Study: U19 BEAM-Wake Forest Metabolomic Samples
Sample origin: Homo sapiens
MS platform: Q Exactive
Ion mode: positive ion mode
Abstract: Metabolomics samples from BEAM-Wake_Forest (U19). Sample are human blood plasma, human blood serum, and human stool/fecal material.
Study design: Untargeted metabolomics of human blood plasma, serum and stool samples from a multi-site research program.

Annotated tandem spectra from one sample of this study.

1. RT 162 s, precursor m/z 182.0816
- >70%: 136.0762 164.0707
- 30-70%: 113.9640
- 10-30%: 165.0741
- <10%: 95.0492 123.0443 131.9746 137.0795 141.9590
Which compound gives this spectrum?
Ion C9H12NO3+, likely [M+H]+ of C9H11NO3; structure open.
Assigned peaks: 164.0707 = C9H10NO2+ loss of H2O; 136.0762 = C8H10NO+ loss of CH2O2; 123.0443 = C7H7O2+ loss of C2H5NO; 95.0492 = C6H7O+ loss of C3H5NO2

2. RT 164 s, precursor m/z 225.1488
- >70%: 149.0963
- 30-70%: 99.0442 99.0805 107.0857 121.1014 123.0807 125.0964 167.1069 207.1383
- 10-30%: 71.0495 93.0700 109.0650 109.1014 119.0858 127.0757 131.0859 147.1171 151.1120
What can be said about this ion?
Ion formula C13H21O3+; adduct and structure open.
Assigned peaks: 207.1383 = C13H19O2+ loss of H2O; 167.1069 = C10H15O2+ loss of C3H6O; 151.1120 = C10H15O+ loss of C3H6O2; 149.0963 = C10H13O+ loss of C3H8O2; 147.1171 = C11H15+ loss of C2H6O3; 131.0859 = C10H11+ loss of C3H10O3; 127.0757 = C7H11O2+ loss of C6H10O; 125.0964 = C8H13O+ loss of C5H8O2; 123.0807 = C8H11O+ loss of C5H10O2; 121.1014 = C9H13+ loss of C4H8O3; 119.0858 = C9H11+ loss of C4H10O3; 109.1014 = C8H13+ loss of C5H8O3; 109.0650 = C7H9O+ loss of C6H12O2; 107.0857 = C8H11+ loss of C5H10O3; 99.0805 = C6H11O+ loss of C7H10O2; 99.0442 = C5H7O2+ loss of C8H14O; 93.0700 = C7H9+ loss of C6H12O3; 71.0495 = C4H7O+ loss of C9H14O2

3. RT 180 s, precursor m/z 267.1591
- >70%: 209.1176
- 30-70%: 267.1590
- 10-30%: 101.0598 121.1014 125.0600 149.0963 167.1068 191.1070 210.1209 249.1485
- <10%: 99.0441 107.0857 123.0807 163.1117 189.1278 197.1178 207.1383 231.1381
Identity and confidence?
Ion formula C15H23O4+; adduct and structure open.
Assigned peaks: 267.1590 = C15H23O4+ (precursor); 249.1485 = C15H21O3+ loss of H2O; 231.1381 = C15H19O2+ loss of 2 H2O; 209.1176 = C12H17O3+ loss of C3H6O; 207.1383 = C13H19O2+ loss of C2H4O2; 197.1178 = C11H17O3+ loss of C4H6O; 191.1070 = C12H15O2+ loss of C3H8O2; 189.1278 = C13H17O+ loss of C2H6O3; 167.1068 = C10H15O2+ loss of C5H8O2; 163.1117 = C11H15O+ loss of C4H8O3; 149.0963 = C10H13O+ loss of C5H10O3; 125.0600 = C7H9O2+ loss of C8H14O2; 123.0807 = C8H11O+ loss of C7H12O3; 121.1014 = C9H13+ loss of C6H10O4; 107.0857 = C8H11+ loss of C7H12O4; 101.0598 = C5H9O2+ loss of C10H14O2; 99.0441 = C5H7O2+ loss of C10H16O2

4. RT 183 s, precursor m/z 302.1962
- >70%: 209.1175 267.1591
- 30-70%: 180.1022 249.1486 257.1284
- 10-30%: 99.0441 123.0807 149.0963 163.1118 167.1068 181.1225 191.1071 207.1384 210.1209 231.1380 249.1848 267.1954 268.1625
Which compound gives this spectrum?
Ion C15H28NO5+, likely [M+NH4]+ of C15H24O5; structure open.
Assigned peaks: 267.1591 = C15H23O4+ loss of H2O + NH3; 249.1486 = C15H21O3+ loss of 2 H2O + NH3; 231.1380 = C15H19O2+ loss of H9NO3; 209.1175 = C12H17O3+ loss of C3H11NO2; 207.1384 = C13H19O2+ loss of C2H9NO3; 191.1071 = C12H15O2+ loss of C3H13NO3; 181.1225 = C11H17O2+ loss of C4H11NO3; 167.1068 = C10H15O2+ loss of C5H13NO3; 163.1118 = C11H15O+ loss of C4H13NO4; 149.0963 = C10H13O+ loss of C5H15NO4; 123.0807 = C8H11O+ loss of C7H17NO4; 99.0441 = C5H7O2+

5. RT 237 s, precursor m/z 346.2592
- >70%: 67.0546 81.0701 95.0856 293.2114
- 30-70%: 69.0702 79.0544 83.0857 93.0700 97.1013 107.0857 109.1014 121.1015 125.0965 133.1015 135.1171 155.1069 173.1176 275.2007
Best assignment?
Ion C18H36NO5+, likely [M+NH4]+ of C18H32O5; structure open.
Assigned peaks: 293.2114 = C18H29O3+ loss of 2 H2O + NH3; 275.2007 = C18H27O2+ loss of H9NO3; 173.1176 = C9H17O3+ loss of C9H19NO2; 155.1069 = C9H15O2+ loss of C9H21NO3; 135.1171 = C10H15+; 133.1015 = C10H13+; 125.0965 = C8H13O+; 121.1015 = C9H13+; 109.1014 = C8H13+; 107.0857 = C8H11+; 97.1013 = C7H13+; 95.0856 = C7H11+; 93.0700 = C7H9+; 83.0857 = C6H11+; 81.0701 = C6H9+; 79.0544 = C6H7+; 69.0702 = C5H9+; 67.0546 = C5H7+

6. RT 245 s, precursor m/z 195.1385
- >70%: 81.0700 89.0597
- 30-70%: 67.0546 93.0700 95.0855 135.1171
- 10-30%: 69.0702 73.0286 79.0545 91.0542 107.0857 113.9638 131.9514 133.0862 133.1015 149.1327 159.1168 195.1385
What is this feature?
Ion formula C12H19O2+; adduct and structure open.
Assigned peaks: 195.1385 = C12H19O2+ (precursor); 159.1168 = C12H15+ loss of 2 H2O; 149.1327 = C11H17+ loss of CH2O2; 135.1171 = C10H15+ loss of C2H4O2; 133.1015 = C10H13+ loss of C2H6O2; 107.0857 = C8H11+ loss of C4H8O2; 95.0855 = C7H11+ loss of C5H8O2; 93.0700 = C7H9+ loss of C5H10O2; 91.0542 = C7H7+ loss of C5H12O2; 81.0700 = C6H9+ loss of C6H10O2; 79.0545 = C6H7+ loss of C6H12O2; 73.0286 = C3H5O2+ loss of C9H14; 69.0702 = C5H9+ loss of C7H10O2; 67.0546 = C5H7+ loss of C7H12O2

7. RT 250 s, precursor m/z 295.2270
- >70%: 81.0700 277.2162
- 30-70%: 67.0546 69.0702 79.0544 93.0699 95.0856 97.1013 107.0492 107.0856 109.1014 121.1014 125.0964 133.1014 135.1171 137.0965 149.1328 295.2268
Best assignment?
Ion formula C18H31O3+; adduct and structure open.
Assigned peaks: 295.2268 = C18H31O3+ (precursor); 277.2162 = C18H29O2+ loss of H2O; 149.1328 = C11H17+ loss of C7H14O3; 137.0965 = C9H13O+ loss of C9H18O2; 135.1171 = C10H15+ loss of C8H16O3; 133.1014 = C10H13+ loss of C8H18O3; 125.0964 = C8H13O+ loss of C10H18O2; 121.1014 = C9H13+ loss of C9H18O3; 109.1014 = C8H13+ loss of C10H18O3; 107.0856 = C8H11+ loss of C10H20O3; 107.0492 = C7H7O+ loss of C11H24O2; 97.1013 = C7H13+ loss of C11H18O3; 95.0856 = C7H11+; 93.0699 = C7H9+; 81.0700 = C6H9+; 79.0544 = C6H7+; 69.0702 = C5H9+; 67.0546 = C5H7+

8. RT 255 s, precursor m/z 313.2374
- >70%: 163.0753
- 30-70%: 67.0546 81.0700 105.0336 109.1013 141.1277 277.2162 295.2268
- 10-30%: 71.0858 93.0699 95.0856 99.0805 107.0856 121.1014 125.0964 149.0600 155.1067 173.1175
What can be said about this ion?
Ion C18H33O4+, likely [M+H]+ of C18H32O4; structure open.
Assigned peaks: 295.2268 = C18H31O3+ loss of H2O; 277.2162 = C18H29O2+ loss of 2 H2O; 173.1175 = C9H17O3+ loss of C9H16O; 163.0753 = C10H11O2+ loss of C8H22O2; 155.1067 = C9H15O2+ loss of C9H18O2; 149.0600 = C9H9O2+ loss of C9H24O2; 141.1277 = C9H17O+ loss of C9H16O3; 125.0964 = C8H13O+ loss of C10H20O3; 121.1014 = C9H13+ loss of C9H20O4; 109.1013 = C8H13+; 107.0856 = C8H11+; 105.0336 = C7H5O+; 99.0805 = C6H11O+; 95.0856 = C7H11+; 93.0699 = C7H9+; 81.0700 = C6H9+; 71.0858 = C5H11+; 67.0546 = C5H7+

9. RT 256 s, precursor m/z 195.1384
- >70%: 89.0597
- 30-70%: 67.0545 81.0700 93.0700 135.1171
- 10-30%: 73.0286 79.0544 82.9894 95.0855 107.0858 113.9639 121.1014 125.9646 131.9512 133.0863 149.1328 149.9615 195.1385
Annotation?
Ion formula C12H19O2+; adduct and structure open.
Assigned peaks: 195.1385 = C12H19O2+ (precursor); 149.1328 = C11H17+ loss of CH2O2; 135.1171 = C10H15+ loss of C2H4O2; 121.1014 = C9H13+ loss of C3H6O2; 107.0858 = C8H11+ loss of C4H8O2; 95.0855 = C7H11+ loss of C5H8O2; 93.0700 = C7H9+ loss of C5H10O2; 81.0700 = C6H9+ loss of C6H10O2; 79.0544 = C6H7+ loss of C6H12O2; 73.0286 = C3H5O2+ loss of C9H14; 67.0545 = C5H7+ loss of C7H12O2

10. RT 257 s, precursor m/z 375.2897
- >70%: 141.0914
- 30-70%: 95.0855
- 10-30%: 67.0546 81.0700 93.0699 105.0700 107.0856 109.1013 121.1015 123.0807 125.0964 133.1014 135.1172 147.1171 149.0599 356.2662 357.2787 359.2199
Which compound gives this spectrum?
Ion formula C24H39O3+; adduct and structure open.
Assigned peaks: 357.2787 = C24H37O2+ loss of H2O; 149.0599 = C9H9O2+; 147.1171 = C11H15+; 141.0914 = C8H13O2+; 135.1172 = C10H15+; 133.1014 = C10H13+; 125.0964 = C8H13O+; 123.0807 = C8H11O+; 121.1015 = C9H13+; 109.1013 = C8H13+; 107.0856 = C8H11+; 105.0700 = C8H9+; 95.0855 = C7H11+; 93.0699 = C7H9+; 81.0700 = C6H9+; 67.0546 = C5H7+

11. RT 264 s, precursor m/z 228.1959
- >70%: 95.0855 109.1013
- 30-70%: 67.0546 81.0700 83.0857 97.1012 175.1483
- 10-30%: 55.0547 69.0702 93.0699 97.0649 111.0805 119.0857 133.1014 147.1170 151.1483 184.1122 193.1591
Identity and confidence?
Ion formula C13H26NO2+; adduct and structure open.
Assigned peaks: 193.1591 = C13H21O+ loss of H2O + NH3; 175.1483 = C13H19+ loss of 2 H2O + NH3; 151.1483 = C11H19+ loss of C2H7NO2; 147.1170 = C11H15+ loss of C2H11NO2; 133.1014 = C10H13+ loss of C3H13NO2; 119.0857 = C9H11+ loss of C4H15NO2; 111.0805 = C7H11O+ loss of C6H15NO; 109.1013 = C8H13+ loss of C5H13NO2; 97.1012 = C7H13+ loss of C6H13NO2; 97.0649 = C6H9O+ loss of C7H17NO; 95.0855 = C7H11+ loss of C6H15NO2; 93.0699 = C7H9+ loss of C6H17NO2; 83.0857 = C6H11+ loss of C7H15NO2; 81.0700 = C6H9+ loss of C7H17NO2; 69.0702 = C5H9+ loss of C8H17NO2; 67.0546 = C5H7+ loss of C8H19NO2; 55.0547 = C4H7+ loss of C9H19NO2

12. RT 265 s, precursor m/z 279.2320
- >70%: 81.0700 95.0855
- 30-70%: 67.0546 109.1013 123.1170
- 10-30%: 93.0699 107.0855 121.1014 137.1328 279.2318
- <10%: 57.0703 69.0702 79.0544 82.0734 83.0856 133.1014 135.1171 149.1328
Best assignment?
Ion formula C18H31O2+; adduct and structure open.
Assigned peaks: 279.2318 = C18H31O2+ (precursor); 149.1328 = C11H17+ loss of C7H14O2; 137.1328 = C10H17+ loss of C8H14O2; 135.1171 = C10H15+ loss of C8H16O2; 133.1014 = C10H13+ loss of C8H18O2; 123.1170 = C9H15+ loss of C9H16O2; 121.1014 = C9H13+ loss of C9H18O2; 109.1013 = C8H13+ loss of C10H18O2; 107.0855 = C8H11+ loss of C10H20O2; 95.0855 = C7H11+ loss of C11H20O2; 93.0699 = C7H9+ loss of C11H22O2; 83.0856 = C6H11+ loss of C12H20O2; 81.0700 = C6H9+ loss of C12H22O2; 79.0544 = C6H7+; 69.0702 = C5H9+; 67.0546 = C5H7+; 57.0703 = C4H9+

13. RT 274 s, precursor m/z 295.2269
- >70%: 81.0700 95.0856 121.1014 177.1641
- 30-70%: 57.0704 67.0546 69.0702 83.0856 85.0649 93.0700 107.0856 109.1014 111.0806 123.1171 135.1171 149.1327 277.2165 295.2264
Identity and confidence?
Ion C18H31O3+, likely [M+H]+ of C18H30O3; structure open.
Assigned peaks: 295.2264 = C18H31O3+ (precursor); 277.2165 = C18H29O2+ loss of H2O; 177.1641 = C13H21+ loss of C5H10O3; 149.1327 = C11H17+ loss of C7H14O3; 135.1171 = C10H15+ loss of C8H16O3; 123.1171 = C9H15+ loss of C9H16O3; 121.1014 = C9H13+ loss of C9H18O3; 111.0806 = C7H11O+ loss of C11H20O2; 109.1014 = C8H13+ loss of C10H18O3; 107.0856 = C8H11+ loss of C10H20O3; 95.0856 = C7H11+; 93.0700 = C7H9+; 85.0649 = C5H9O+; 83.0856 = C6H11+; 81.0700 = C6H9+; 69.0702 = C5H9+; 67.0546 = C5H7+; 57.0704 = C4H9+

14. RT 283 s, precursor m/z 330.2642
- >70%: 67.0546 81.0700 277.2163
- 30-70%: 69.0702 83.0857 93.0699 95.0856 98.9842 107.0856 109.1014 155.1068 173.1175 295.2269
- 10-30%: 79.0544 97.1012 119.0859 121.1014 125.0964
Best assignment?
Ion C18H36NO4+, likely [M+NH4]+ of C18H32O4; structure open.
Assigned peaks: 295.2269 = C18H31O3+ loss of H2O + NH3; 277.2163 = C18H29O2+ loss of 2 H2O + NH3; 173.1175 = C9H17O3+ loss of C9H19NO; 155.1068 = C9H15O2+ loss of C9H21NO2; 125.0964 = C8H13O+; 121.1014 = C9H13+; 119.0859 = C9H11+; 109.1014 = C8H13+; 107.0856 = C8H11+; 97.1012 = C7H13+; 95.0856 = C7H11+; 93.0699 = C7H9+; 83.0857 = C6H11+; 81.0700 = C6H9+; 79.0544 = C6H7+; 69.0702 = C5H9+; 67.0546 = C5H7+

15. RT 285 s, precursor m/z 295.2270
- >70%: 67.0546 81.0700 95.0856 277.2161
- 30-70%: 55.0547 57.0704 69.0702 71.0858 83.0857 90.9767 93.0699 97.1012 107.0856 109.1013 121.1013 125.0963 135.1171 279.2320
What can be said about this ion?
Ion formula C18H31O3+; adduct and structure open.
Assigned peaks: 277.2161 = C18H29O2+ loss of H2O; 135.1171 = C10H15+ loss of C8H16O3; 125.0963 = C8H13O+ loss of C10H18O2; 121.1013 = C9H13+ loss of C9H18O3; 109.1013 = C8H13+ loss of C10H18O3; 107.0856 = C8H11+ loss of C10H20O3; 97.1012 = C7H13+ loss of C11H18O3; 95.0856 = C7H11+; 93.0699 = C7H9+; 83.0857 = C6H11+; 81.0700 = C6H9+; 71.0858 = C5H11+; 69.0702 = C5H9+; 67.0546 = C5H7+; 57.0704 = C4H9+; 55.0547 = C4H7+

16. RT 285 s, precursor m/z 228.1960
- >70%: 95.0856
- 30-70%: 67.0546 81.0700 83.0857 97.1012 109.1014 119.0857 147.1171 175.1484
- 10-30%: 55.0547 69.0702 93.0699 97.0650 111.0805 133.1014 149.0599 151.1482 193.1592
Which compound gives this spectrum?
Ion formula C13H26NO2+; adduct and structure open. Likely class: Fatty Acyls.
Assigned peaks: 193.1592 = C13H21O+ loss of H2O + NH3; 175.1484 = C13H19+ loss of 2 H2O + NH3; 151.1482 = C11H19+ loss of C2H7NO2; 147.1171 = C11H15+ loss of C2H11NO2; 133.1014 = C10H13+ loss of C3H13NO2; 119.0857 = C9H11+ loss of C4H15NO2; 111.0805 = C7H11O+ loss of C6H15NO; 109.1014 = C8H13+ loss of C5H13NO2; 97.1012 = C7H13+ loss of C6H13NO2; 97.0650 = C6H9O+ loss of C7H17NO; 95.0856 = C7H11+ loss of C6H15NO2; 93.0699 = C7H9+ loss of C6H17NO2; 83.0857 = C6H11+ loss of C7H15NO2; 81.0700 = C6H9+ loss of C7H17NO2; 69.0702 = C5H9+ loss of C8H17NO2; 67.0546 = C5H7+ loss of C8H19NO2; 55.0547 = C4H7+ loss of C9H19NO2

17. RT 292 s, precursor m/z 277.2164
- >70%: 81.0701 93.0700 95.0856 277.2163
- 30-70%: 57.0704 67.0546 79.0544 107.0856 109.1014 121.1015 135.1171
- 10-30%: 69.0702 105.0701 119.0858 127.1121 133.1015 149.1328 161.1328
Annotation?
Ion formula C18H29O2+; adduct and structure open. Likely class: Fatty Acyls.
Assigned peaks: 277.2163 = C18H29O2+ (precursor); 161.1328 = C12H17+ loss of C6H12O2; 149.1328 = C11H17+ loss of C7H12O2; 135.1171 = C10H15+ loss of C8H14O2; 133.1015 = C10H13+ loss of C8H16O2; 127.1121 = C8H15O+ loss of C10H14O; 121.1015 = C9H13+ loss of C9H16O2; 119.0858 = C9H11+ loss of C9H18O2; 109.1014 = C8H13+ loss of C10H16O2; 107.0856 = C8H11+ loss of C10H18O2; 105.0701 = C8H9+ loss of C10H20O2; 95.0856 = C7H11+ loss of C11H18O2; 93.0700 = C7H9+ loss of C11H20O2; 81.0701 = C6H9+ loss of C12H20O2; 79.0544 = C6H7+ loss of C12H22O2; 69.0702 = C5H9+; 67.0546 = C5H7+; 57.0704 = C4H9+

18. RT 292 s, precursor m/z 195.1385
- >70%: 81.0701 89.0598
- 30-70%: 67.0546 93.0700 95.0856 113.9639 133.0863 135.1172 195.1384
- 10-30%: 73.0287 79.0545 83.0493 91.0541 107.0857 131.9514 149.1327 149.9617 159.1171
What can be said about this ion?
Ion formula C12H19O2+; adduct and structure open.
Assigned peaks: 195.1384 = C12H19O2+ (precursor); 159.1171 = C12H15+ loss of 2 H2O; 149.1327 = C11H17+ loss of CH2O2; 135.1172 = C10H15+ loss of C2H4O2; 107.0857 = C8H11+ loss of C4H8O2; 95.0856 = C7H11+ loss of C5H8O2; 93.0700 = C7H9+ loss of C5H10O2; 91.0541 = C7H7+ loss of C5H12O2; 83.0493 = C5H7O+ loss of C7H12O; 81.0701 = C6H9+ loss of C6H10O2; 79.0545 = C6H7+ loss of C6H12O2; 73.0287 = C3H5O2+ loss of C9H14; 67.0546 = C5H7+ loss of C7H12O2

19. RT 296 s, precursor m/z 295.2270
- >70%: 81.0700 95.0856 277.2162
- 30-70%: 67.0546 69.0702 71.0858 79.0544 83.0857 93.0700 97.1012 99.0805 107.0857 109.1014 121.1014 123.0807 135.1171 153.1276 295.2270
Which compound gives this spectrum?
Ion formula C18H31O3+; adduct and structure open.
Assigned peaks: 295.2270 = C18H31O3+ (precursor); 277.2162 = C18H29O2+ loss of H2O; 153.1276 = C10H17O+ loss of C8H14O2; 135.1171 = C10H15+ loss of C8H16O3; 123.0807 = C8H11O+ loss of C10H20O2; 121.1014 = C9H13+ loss of C9H18O3; 109.1014 = C8H13+ loss of C10H18O3; 107.0857 = C8H11+ loss of C10H20O3; 99.0805 = C6H11O+ loss of C12H20O2; 97.1012 = C7H13+ loss of C11H18O3; 95.0856 = C7H11+; 93.0700 = C7H9+; 83.0857 = C6H11+; 81.0700 = C6H9+; 79.0544 = C6H7+; 71.0858 = C5H11+; 69.0702 = C5H9+; 67.0546 = C5H7+

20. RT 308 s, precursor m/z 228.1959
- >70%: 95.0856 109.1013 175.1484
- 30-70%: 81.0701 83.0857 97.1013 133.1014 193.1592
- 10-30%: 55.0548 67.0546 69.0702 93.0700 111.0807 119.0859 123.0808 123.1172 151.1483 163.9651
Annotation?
Ion formula C13H26NO2+; adduct and structure open.
Assigned peaks: 193.1592 = C13H21O+ loss of H2O + NH3; 175.1484 = C13H19+ loss of 2 H2O + NH3; 151.1483 = C11H19+ loss of C2H7NO2; 133.1014 = C10H13+ loss of C3H13NO2; 123.1172 = C9H15+ loss of C4H11NO2; 123.0808 = C8H11O+ loss of C5H15NO; 119.0859 = C9H11+ loss of C4H15NO2; 111.0807 = C7H11O+ loss of C6H15NO; 109.1013 = C8H13+ loss of C5H13NO2; 97.1013 = C7H13+ loss of C6H13NO2; 95.0856 = C7H11+ loss of C6H15NO2; 93.0700 = C7H9+ loss of C6H17NO2; 83.0857 = C6H11+ loss of C7H15NO2; 81.0701 = C6H9+ loss of C7H17NO2; 69.0702 = C5H9+ loss of C8H17NO2; 67.0546 = C5H7+ loss of C8H19NO2; 55.0548 = C4H7+ loss of C9H19NO2
